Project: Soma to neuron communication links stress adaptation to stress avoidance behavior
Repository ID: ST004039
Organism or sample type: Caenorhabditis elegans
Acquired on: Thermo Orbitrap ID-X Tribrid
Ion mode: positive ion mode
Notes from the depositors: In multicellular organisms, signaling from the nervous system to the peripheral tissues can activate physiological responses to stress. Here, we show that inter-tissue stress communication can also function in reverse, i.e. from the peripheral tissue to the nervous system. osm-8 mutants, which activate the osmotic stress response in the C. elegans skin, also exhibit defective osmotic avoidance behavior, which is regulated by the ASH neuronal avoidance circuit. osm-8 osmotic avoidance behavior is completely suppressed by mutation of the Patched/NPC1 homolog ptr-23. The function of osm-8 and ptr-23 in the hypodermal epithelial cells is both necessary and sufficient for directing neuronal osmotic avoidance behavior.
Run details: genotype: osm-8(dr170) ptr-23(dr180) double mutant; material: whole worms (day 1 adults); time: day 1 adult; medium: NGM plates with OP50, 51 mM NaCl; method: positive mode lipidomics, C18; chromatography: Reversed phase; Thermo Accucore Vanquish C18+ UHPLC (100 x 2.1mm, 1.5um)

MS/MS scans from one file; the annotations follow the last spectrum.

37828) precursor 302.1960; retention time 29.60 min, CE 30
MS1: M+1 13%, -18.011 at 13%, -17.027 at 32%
# dominant (above 60% of base peak)
99.0438 [C5H7O2+]
# major (25-60%)
97.0645 [C6H9O+]	101.0593 [C5H9O2+]	113.0597 [C6H9O2+]	115.0749 [C6H11O2+]	123.0802 [C8H11O+]	127.0753 [C7H11O2+]	157.0859 [C8H13O3+]	169.0857 [C9H13O3+]
# minor (5-25%)
60.0807	74.0961	88.1121	95.0851 [C7H11+]	99.0806 [C6H11O+]	107.0857 [C8H11+]	109.0647 [C7H9O+]	109.1010 [C8H13+]	111.0431 [C6H7O2+]	111.0807 [C7H11O+]	121.1012 [C9H13+]	125.0601 [C7H9O2+]	125.0961 [C8H13O+]	137.0960 [C9H13O+]	139.0755 [C8H11O2+]	139.1120 [C9H15O+]	141.0914 [C8H13O2+]	165.0913 [C10H13O2+]	167.0704	167.1072 [C10H15O2+]	179.1071	183.1021 [C10H15O3+]	209.1181	249.1495	267.1223	267.1595 [C15H23O4+]	278.9677
37839) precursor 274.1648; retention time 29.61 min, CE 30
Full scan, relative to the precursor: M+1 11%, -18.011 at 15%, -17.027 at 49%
# dominant (above 60% of base peak)
113.0599 [C6H9O2+]	211.1331 [C12H19O3+]	221.1169 [C13H17O3+]	239.1283 [C13H19O4+]
# major (25-60%)
177.9833	193.1225 [C12H17O2+]	257.1404
37860) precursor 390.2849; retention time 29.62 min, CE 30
# dominant (above 60% of base peak)
74.0966 [C4H12N+]	88.1120 [C5H14N+]	149.0239 [C8H5O3+]
# major (25-60%)
56.9342	169.9697	191.0702 [C11H11O3+]	234.0216	356.6622
37862) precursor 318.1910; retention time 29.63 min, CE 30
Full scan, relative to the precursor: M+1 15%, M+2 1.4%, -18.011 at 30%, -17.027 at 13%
# dominant (above 60% of base peak)
97.0646 [C6H9O+]	99.0439 [C5H7O2+]
# major (25-60%)
101.0595 [C5H9O2+]	113.0595 [C6H9O2+]	115.0751 [C6H11O2+]	123.0802 [C8H11O+]	157.0858 [C8H13O3+]
# minor (5-25%)
55.0542 [C4H7+]	57.0334 [C3H5O+]	59.0491 [C3H7O+]	69.0699 [C5H9+]	74.0962	81.0697 [C6H9+]	83.0856 [C6H11+]	95.0491 [C6H7O+]	95.0853 [C7H11+]	99.0800 [C6H11O+]	107.0854 [C8H11+]	109.0645 [C7H9O+]	109.1009 [C8H13+]	111.0440 [C6H7O2+]	111.0801 [C7H11O+]	121.1008 [C9H13+]	125.0595 [C7H9O2+]	125.0961 [C8H13O+]	127.0755 [C7H11O2+]	137.0959 [C9H13O+]	139.0758 [C8H11O2+]	141.0908 [C8H13O2+]	155.1068 [C9H15O2+]	165.0899 [C10H13O2+]	167.1066 [C10H15O2+]	169.0857 [C9H13O3+]	225.1128	294.9441	318.1948
37869) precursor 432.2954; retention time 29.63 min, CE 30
# dominant (above 60% of base peak)
88.1121 [C5H14N+]
# major (25-60%)
74.0965 [C4H12N+]	99.0442 [C5H7O2+]
# minor (5-25%)
113.0592 [C6H9O2+]	115.0756 [C6H11O2+]
37889) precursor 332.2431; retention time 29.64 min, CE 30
# dominant (above 60% of base peak)
169.0863 [C9H13O3+]
# major (25-60%)
88.1120 [C5H14N+]	100.9289	168.1647	243.0154
37897) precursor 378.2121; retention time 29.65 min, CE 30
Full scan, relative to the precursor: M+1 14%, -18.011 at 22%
# dominant (above 60% of base peak)
57.0335 [C3H5O+]	74.0965	97.0646 [C6H9O+]	99.0439 [C5H7O2+]
# major (25-60%)
67.0538 [C5H7+]	101.0596 [C5H9O2+]	111.0810 [C7H11O+]	113.0601 [C6H9O2+]	115.0753 [C6H11O2+]
37908) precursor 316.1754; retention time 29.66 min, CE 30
# dominant (above 60% of base peak)
99.0432 [C5H7O2+]	111.0439 [C6H7O2+]	123.0804 [C8H11O+]
# major (25-60%)
109.9138

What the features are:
37828 (302.1960): Composition C15H28NO5+; not identified further.
37839 (274.1648): Ion C13H24NO5+, likely [M+NH4]+ of C13H20O5; structure open.
37860 (390.2849): Composition C20H40NO6+; not identified further. This ion alone may not settle the call.
37862 (318.1910): Composition C15H28NO6+; not identified further.
37869 (432.2954): Composition C22H42NO7+; not identified further.
37889 (332.2431): Composition C17H34NO5+; not identified further.
37897 (378.2121): Composition C17H32NO8+; not identified further.
37908 (316.1754): Composition C15H26NO6+; not identified further.
Structure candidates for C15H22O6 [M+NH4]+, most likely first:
- CC1=CCC2(C(O)C1O)C1C(C)COC(=O)C1OC2(C)O 10%
- not listed 90%
